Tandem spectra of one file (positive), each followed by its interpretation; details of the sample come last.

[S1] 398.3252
1) 83.085:1 [C6H11+]
2) 85.027:14 [C4H5O2+]
3) 144.099:1 [C7H14NO2+]
4) 219.212:1
5) 238.223:1
6) 255.157:1 [C14H23O4+]
7) 339.251:3 [C20H35O4+]
8) 378.748:1
9) 379.309:1
10) 398.325:100 [C23H44NO4+ precursor]
Best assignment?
Level 3: CAR 16:1 | C23H43NO4 | [M+H]+. Retention 8.3 min.

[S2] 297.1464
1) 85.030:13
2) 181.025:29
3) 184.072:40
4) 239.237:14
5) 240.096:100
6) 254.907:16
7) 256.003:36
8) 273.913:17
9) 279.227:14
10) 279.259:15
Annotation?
Unknown. Retention 8.3 min.

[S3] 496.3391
1) 124.998:5 [C2H6O4P+]
2) 184.072:100 [C5H15NO4P+]
3) 185.076:5
4) 496.339:76 [C24H51NO7P+ precursor]
Which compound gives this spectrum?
The ion is C24H51NO7P+. Likely class: Glycerophospholipids. Confidence 0.99. Retention 8.3 min.

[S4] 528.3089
1) 91.053:5 [C7H7+]
2) 173.129:5
3) 356.302:9
4) 385.273:6 [C25H37O3+]
5) 387.286:37 [C25H39O3+]
6) 388.289:9
7) 411.019:6
8) 510.299:10
9) 526.291:8
10) 528.310:100 [C27H47NO7P+ precursor]
Best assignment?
Formula only (level 4): ion C27H47NO7P+; adduct uncertain. Retention 8.3 min.

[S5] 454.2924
1) 198.054:3
2) 216.062:4 [C5H15NO6P+]
3) 282.275:8 [C18H36NO+]
4) 283.279:2
5) 313.271:83 [C19H37O3+]
6) 314.278:12
7) 393.241:5
8) 436.280:27 [C21H43NO6P+]
9) 437.280:5
10) 454.291:100 [C21H45NO7P+ precursor]
Best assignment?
Fragments are those of a lysophosphatidylethanolamine. Mass fits LPE 16:0, C21H44NO7P, as [M+H]+. Retention 8.4 min.

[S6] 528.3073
1) 173.018:3
2) 313.249:4 [C22H33O+]
3) 356.296:6
4) 387.288:43 [C25H39O3+]
5) 388.289:9
6) 411.020:4
7) 510.296:20 [C27H45NO6P+]
8) 511.301:6
9) 526.297:4
10) 528.307:100 [C27H47NO7P+ precursor]
Best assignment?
LPE 22:5, C27H46NO7P, [M+H]+; lysophosphatidylethanolamine by its class-specific fragments. Retention 8.4 min.

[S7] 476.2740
1) 195.000:5 [C3H9NaO6P+]
2) 313.274:18 [C19H37O3+]
3) 314.277:5
4) 353.266:3
5) 415.221:10 [C19H37NaO6P+]
6) 433.230:55 [C19H39NaO7P+]
7) 434.235:12
8) 435.238:6
9) 473.276:8
10) 476.274:100
Best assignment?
C21H44NO7P, [M+Na]+: LPE 16:0 or an isomer (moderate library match). Retention 8.4 min.

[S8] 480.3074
1) 308.293:3
2) 339.288:100 [C21H39O3+]
3) 340.292:18
4) 341.292:3
5) 480.308:13 [C23H47NO7P+ precursor]
Identity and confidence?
[M+H]+ of LPE 18:1, C23H46NO7P (rule-based lipid annotation). Retention 8.5 min.

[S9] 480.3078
1) 308.295:3
2) 339.288:100 [C21H39O3+]
3) 340.292:18
4) 341.296:3
5) 480.307:13 [C23H47NO7P+ precursor]
Identity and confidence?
Fragments are those of a lysophosphatidylethanolamine. Mass fits LPE 18:1, C23H46NO7P, as [M+H]+. The chain is known only by its carbons and double bonds. Retention 8.5 min.

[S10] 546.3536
1) 104.106:23 [C5H14NO+]
2) 124.999:4 [C2H6O4P+]
3) 146.980:6
4) 184.072:78 [C5H15NO4P+]
5) 185.075:4
6) 339.288:11 [C21H39O3+]
7) 363.284:6 [C23H39O3+]
8) 485.267:4
9) 544.336:23
10) 546.353:100 [C28H53NO7P+ precursor]
What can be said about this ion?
Ion C28H53NO7P+, likely [M+H]+ of C28H52NO7P; structure open. Confidence 0.96. Retention 8.5 min.

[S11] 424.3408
1) 81.071:2
2) 83.084:3 [C6H11+]
3) 85.027:24 [C4H5O2+]
4) 86.029:2
5) 97.099:1 [C7H13+]
6) 139.109:1
7) 144.100:4 [C7H14NO2+]
8) 147.114:1
9) 263.245:1
10) 424.342:100 [C25H46NO4+ precursor]
Best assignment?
The ion is C25H46NO4+. Confidence 0.99. Retention 8.5 min.

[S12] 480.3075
1) 81.069:6 [C6H9+]
2) 107.087:3
3) 109.098:3
4) 149.127:3
5) 177.168:3
6) 225.189:2
7) 308.292:4 [C20H38NO+]
8) 339.288:100 [C21H39O3+]
9) 340.289:16
10) 480.311:12
Annotation?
Fragments are those of a lysophosphatidylethanolamine. Mass fits LPE 18:1, C23H46NO7P, as [M+H]+. Double-bond position and branching are not determined. Retention 8.5 min.

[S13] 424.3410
1) 85.027:11 [C4H5O2+]
2) 86.033:3
3) 111.117:2 [C8H15+]
4) 144.102:5
5) 179.143:2 [C12H19O+]
6) 210.965:2
7) 282.183:2
8) 362.212:2
9) 404.264:2
10) 424.342:100 [C25H46NO4+ precursor]
What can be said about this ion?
[M+H]+ of CAR 18:2, C25H45NO4 (rule-based lipid annotation). Retention 8.5 min.

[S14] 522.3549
1) 124.998:5 [C2H6O4P+]
2) 184.072:100 [C5H15NO4P+]
3) 185.075:5
4) 522.355:80 [C26H53NO7P+ precursor]
Which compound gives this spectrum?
The ion is C26H53NO7P+. Likely class: Glycerophospholipids. Confidence 1.00. Retention 8.5 min.

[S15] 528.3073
1) 81.066:5
2) 142.027:4
3) 184.070:8 [C5H15NO4P+]
4) 313.253:9 [C22H33O+]
5) 340.292:7
6) 356.284:4
7) 387.287:38 [C25H39O3+]
8) 388.285:8
9) 510.299:8
10) 528.308:100 [C27H47NO7P+ precursor]
Annotation?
The ion is C27H47NO7P+. Confidence 0.98. Retention 8.5 min.

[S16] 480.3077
1) 155.009:2
2) 216.062:4 [C5H15NO6P+]
3) 308.294:7 [C20H38NO+]
4) 339.288:64 [C21H39O3+]
5) 340.292:13
6) 341.296:2
7) 419.254:5 [C21H40O6P+]
8) 462.297:20 [C23H45NO6P+]
9) 463.301:6
10) 480.307:100 [C23H47NO7P+ precursor]
Annotation?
Lipid: LPE 18:1 (C23H46NO7P, [M+H]+). Retention 8.6 min.

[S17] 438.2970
1) 97.102:2
2) 155.008:3 [C3H8O5P+]
3) 198.052:2
4) 266.284:42 [C18H36N+]
5) 267.285:7
6) 284.296:13
7) 285.299:3
8) 364.262:3
9) 420.287:5 [C21H43NO5P+]
10) 438.297:100 [C21H45NO6P+ precursor]
Annotation?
Ion C21H45NO6P+, likely [M+H]+ of C21H44NO6P; structure open. Confidence 0.97. Retention 8.6 min.

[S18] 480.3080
1) 104.105:13 [C5H14NO+]
2) 124.998:3 [C2H6O4P+]
3) 184.071:11 [C5H15NO4P+]
4) 216.061:4 [C5H15NO6P+]
5) 308.294:9 [C20H38NO+]
6) 339.287:74 [C21H39O3+]
7) 340.291:15
8) 462.299:22
9) 463.299:4
10) 480.307:100 [C23H47NO7P+ precursor]
Best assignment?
The ion is C23H47NO7P+. Confidence 1.00. Retention 8.6 min.

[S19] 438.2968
1) 86.095:2 [C5H12N+]
2) 155.012:3
3) 266.283:38 [C18H36N+]
4) 267.286:9
5) 284.295:9 [C18H38NO+]
6) 364.261:3
7) 367.189:2
8) 395.251:3 [C19H40O6P+]
9) 420.284:7 [C21H43NO5P+]
10) 438.296:100 [C21H45NO6P+ precursor]
Annotation?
Ion C21H45NO6P+, likely [M+H]+ of C21H44NO6P; structure open. Confidence 0.93. Retention 8.6 min.

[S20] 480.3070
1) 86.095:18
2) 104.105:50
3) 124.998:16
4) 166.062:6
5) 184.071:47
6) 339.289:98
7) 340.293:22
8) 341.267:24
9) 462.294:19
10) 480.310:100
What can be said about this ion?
Unassigned. Retention 8.6 min.

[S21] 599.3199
1) 155.007:7
2) 184.072:8
3) 339.289:100 [C21H39O3+]
4) 340.290:22
5) 427.302:4
6) 563.297:5
7) 581.310:31
8) 582.310:8
9) 596.373:17
10) 597.373:12
What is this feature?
Ion C27H52O12P+, likely [M+H]+ of C27H51O12P; structure open. Confidence 0.96. Retention 8.7 min.

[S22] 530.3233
1) 173.015:3
2) 216.061:6 [C5H15NO6P+]
3) 315.266:3 [C22H35O+]
4) 358.308:5 [C24H40NO+]
5) 389.305:34 [C25H41O3+]
6) 390.306:7
7) 411.022:5
8) 512.312:11 [C27H47NO6P+]
9) 513.313:3
10) 530.323:100 [C27H49NO7P+ precursor]
Best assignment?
Fragments are those of a lysophosphatidylethanolamine. Mass fits LPE 22:4, C27H48NO7P, as [M+H]+. Retention 8.7 min.

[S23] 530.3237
1) 173.022:2
2) 216.061:3 [C5H15NO6P+]
3) 358.310:3 [C24H40NO+]
4) 389.304:25 [C25H41O3+]
5) 390.309:7
6) 411.028:2
7) 487.280:3 [C25H44O7P+]
8) 512.312:16 [C27H47NO6P+]
9) 513.315:3
10) 530.324:100 [C27H49NO7P+ precursor]
What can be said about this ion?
[M+H]+ of LPE 22:4, C27H48NO7P. Confidence 0.94. Retention 8.7 min.

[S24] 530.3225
1) 104.104:17
2) 136.059:23 [C4H10NO4+]
3) 389.306:40
4) 394.005:19
5) 411.020:30
6) 455.655:17
7) 512.307:14 [C27H47NO6P+]
8) 527.340:15
9) 528.671:14
10) 530.321:100 [C27H49NO7P+ precursor]
Best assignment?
lysophosphatidylethanolamine; LPE 22:4; C27H48NO7P; [M+H]+. The chain is known only by its carbons and double bonds. Retention 8.8 min.

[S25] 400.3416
1) 85.027:18 [C4H5O2+]
2) 144.100:2 [C7H14NO2+]
3) 239.235:1 [C16H31O+]
4) 299.159:1
5) 341.268:3 [C20H37O4+]
6) 342.272:1
7) 400.341:100 [C23H46NO4+ precursor]
Identity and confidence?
Lipid: CAR 16:0 (C23H45NO4, [M+H]+). Retention 8.8 min.

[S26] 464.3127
1) 98.981:2
2) 155.009:4 [C3H8O5P+]
3) 198.049:2
4) 292.299:41 [C20H38N+]
5) 293.303:9
6) 310.309:11 [C20H40NO+]
7) 311.309:3
8) 390.274:3 [C20H41NO4P+]
9) 446.303:6 [C23H45NO5P+]
10) 464.314:100 [C23H47NO6P+ precursor]
Which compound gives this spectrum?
[M+H]+ of C23H46NO6P. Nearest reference: LPE O-18:2; the fit is partial. Retention 8.8 min.

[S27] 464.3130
1) 81.068:2
2) 155.008:3 [C3H8O5P+]
3) 292.298:31 [C20H38N+]
4) 293.302:6
5) 294.303:2
6) 310.313:10
7) 311.314:2
8) 390.275:4 [C20H41NO4P+]
9) 446.303:4 [C23H45NO5P+]
10) 464.312:100 [C23H47NO6P+ precursor]
Annotation?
Ion C23H47NO6P+, likely [M+H]+ of C23H46NO6P; structure open. Likely class: Glycerophospholipids. Confidence 0.96. Retention 8.8 min.
Structure candidates for C23H46NO6P [M+H]+, most likely first: CCCCCC=CCC=CCCCCCCCCNCCOP(=O)(O)OCC(O)CO (in silico), p=0.14 | something else, p=0.86

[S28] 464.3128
1) 155.009:3 [C3H8O5P+]
2) 173.024:3
3) 198.051:1 [C5H13NO5P+]
4) 292.299:23 [C20H38N+]
5) 293.304:6
6) 310.310:10 [C20H40NO+]
7) 390.279:3
8) 391.280:1
9) 446.302:2 [C23H45NO5P+]
10) 464.313:100 [C23H47NO6P+ precursor]
What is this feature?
C23H46NO6P, [M+H]+: LPE O-18:2 or an isomer (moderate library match). Retention 8.8 min.

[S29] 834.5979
1) 184.072:100 [C5H15NO4P+]
2) 185.077:8
3) 289.817:2
4) 578.515:3
5) 649.526:3
6) 650.527:3
7) 651.518:4
8) 652.537:5
9) 653.543:4
10) 834.603:30 [C48H85NO8P+ precursor]
Annotation?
phosphatidylcholine; PC 40:6; C48H84NO8P; [M+H]+. Retention 8.8 min.

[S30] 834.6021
1) 124.999:5 [C2H6O4P+]
2) 184.072:100 [C5H15NO4P+]
3) 185.076:10
4) 577.515:5 [C37H69O4+]
5) 603.529:5 [C39H71O4+]
6) 649.519:5 [C43H69O4+]
7) 651.535:12
8) 653.551:3
9) 773.498:3
10) 834.601:55 [C48H85NO8P+ precursor]
Annotation?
Fragments are those of a phosphatidylcholine. Mass fits PC 40:6, C48H84NO8P, as [M+H]+. Retention 8.9 min.

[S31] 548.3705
1) 104.106:21 [C5H14NO+]
2) 124.999:9 [C2H6O4P+]
3) 166.065:5 [C12H8N+]
4) 184.070:48 [C5H15NO4P+]
5) 185.075:12
6) 399.388:5
7) 527.004:11
8) 527.998:7
9) 536.991:7
10) 548.372:100 [C28H55NO7P+ precursor]
Best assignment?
lysophosphatidylcholine; LPC 20:2; C28H54NO7P; [M+H]+. Retention 8.9 min.

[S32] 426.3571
1) 85.027:28 [C4H5O2+]
2) 121.099:3 [C9H13+]
3) 149.137:2
4) 265.248:2
5) 266.243:1
6) 367.286:4
7) 368.292:2
8) 396.150:2
9) 406.153:1
10) 426.357:100 [C25H48NO4+ precursor]
Best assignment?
The ion is C25H48NO4+. Likely class: Fatty Acyls. Confidence 0.98. Retention 8.9 min.

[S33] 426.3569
1) 85.027:12 [C4H5O2+]
2) 135.116:1 [C10H15+]
3) 144.100:2 [C7H14NO2+]
4) 265.251:1 [C18H33O+]
5) 367.284:3 [C22H39O4+]
6) 426.357:100 [C25H48NO4+ precursor]
Which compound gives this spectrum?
Lipid: CAR 18:1 (C25H47NO4, [M+H]+). Retention 9.0 min.

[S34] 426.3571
1) 85.027:12 [C4H5O2+]
2) 86.031:1
3) 144.100:1 [C7H14NO2+]
4) 265.250:1 [C18H33O+]
5) 283.190:1 [C16H27O4+]
6) 367.282:2 [C22H39O4+]
7) 368.288:1
8) 426.357:100 [C25H48NO4+ precursor]
Identity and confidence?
Fragments are those of a acylcarnitine. Mass fits CAR 18:1, C25H47NO4, as [M+H]+. Retention 9.0 min.

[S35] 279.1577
1) 83.085:2
2) 149.022:100 [C8H5O3+]
3) 150.026:10
4) 156.891:3
5) 205.084:19 [C12H13O3+]
6) 213.925:4
7) 215.922:2
8) 233.009:2
What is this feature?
The ion is C16H23O4+. Confidence 1.00. Retention 9.0 min.

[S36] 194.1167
1) 107.049:9 [C7H7O+]
2) 128.986:14
3) 129.962:15
4) 135.043:55 [C8H7O2+]
5) 146.086:11
6) 153.934:12
7) 180.977:9
8) 190.949:5
9) 194.116:100 [C11H16NO2+ precursor]
Annotation?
The ion is C11H16NO2+. Confidence 0.97. Retention 9.0 min.

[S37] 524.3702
1) 86.095:2
2) 124.997:4
3) 184.072:100 [C5H15NO4P+]
4) 185.075:5
5) 341.303:7 [C21H41O3+]
6) 522.355:2
7) 524.372:70 [C26H55NO7P+ precursor]
What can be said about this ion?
The ion is C26H55NO7P+. Confidence 1.00. Retention 9.0 min.

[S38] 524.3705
1) 86.094:2
2) 124.998:5 [C2H6O4P+]
3) 184.072:100 [C5H15NO4P+]
4) 185.075:7
5) 341.304:11 [C21H41O3+]
6) 342.305:2
7) 524.371:65 [C26H55NO7P+ precursor]
What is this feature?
The ion is C26H55NO7P+. Likely class: Glycerophospholipids. Confidence 1.00. Retention 9.1 min.

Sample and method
Source: Mus musculus
Instrument: maXis
Study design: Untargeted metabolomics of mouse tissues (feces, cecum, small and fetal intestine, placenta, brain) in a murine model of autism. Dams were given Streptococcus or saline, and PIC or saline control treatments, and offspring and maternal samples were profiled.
Preparation in this study: Tissue and fecal extracts in solvent, with extraction solvent blanks, pooled QC and dilution series; LC-MS on a maXis QTOF.
Data set: CalTech murine model autism study
